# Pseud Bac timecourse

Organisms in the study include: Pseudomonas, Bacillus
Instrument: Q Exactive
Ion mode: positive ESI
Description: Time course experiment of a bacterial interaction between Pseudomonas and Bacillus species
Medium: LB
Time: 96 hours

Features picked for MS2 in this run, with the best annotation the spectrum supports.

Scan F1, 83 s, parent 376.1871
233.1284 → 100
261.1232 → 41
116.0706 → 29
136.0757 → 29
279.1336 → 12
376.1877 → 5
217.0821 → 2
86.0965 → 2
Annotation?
Ion formula C19H26N3O5+; adduct and structure open. (p = 1.00).
Annotated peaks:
  376.1877 C19H26N3O5+ (precursor)
  279.1336 C14H19N2O4+ loss of C5H7NO
  261.1232 C14H17N2O3+
  233.1284 C13H17N2O2+
  136.0757 C8H10NO+
  116.0706 C5H10NO2+

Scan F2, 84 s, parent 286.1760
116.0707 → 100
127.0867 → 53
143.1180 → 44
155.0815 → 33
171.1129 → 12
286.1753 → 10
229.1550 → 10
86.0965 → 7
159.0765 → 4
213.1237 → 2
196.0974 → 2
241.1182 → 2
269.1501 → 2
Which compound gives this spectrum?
Likely formula C13H23N3O4 ([M+H]+, ion C13H24N3O4+). Class: Carboxylic acids and derivatives. (p = 1.00).
Possible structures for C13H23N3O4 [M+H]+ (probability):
  0.15 Gly-Leu-Pro, CC(C)CC(NC(=O)CN)C(=O)N1CCCC1C(=O)O
  0.05 Gly-Ile-Pro, CCC(C)C(NC(=O)CN)C(=O)N1CCCC1C(=O)O
  0.80 something else
Annotated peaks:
  286.1753 C13H24N3O4+ (precursor)
  229.1550 C11H21N2O3+ loss of C2H3NO
  171.1129 C8H15N2O2+
  155.0815 C7H11N2O2+
  143.1180 C7H15N2O+
  127.0867 C6H11N2O+
  116.0707 C5H10NO2+
  86.0965 C5H12N+

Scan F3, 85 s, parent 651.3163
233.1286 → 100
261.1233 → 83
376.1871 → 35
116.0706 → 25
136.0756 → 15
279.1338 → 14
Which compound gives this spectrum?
Likely formula C33H42N6O8 ([M+H]+, ion C33H43N6O8+). (p = 0.93).
Annotated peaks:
  376.1871 C19H26N3O5+
  279.1338 C14H19N2O4+
  261.1233 C14H17N2O3+
  233.1286 C13H17N2O2+
  136.0756 C8H10NO+
  116.0706 C5H10NO2+
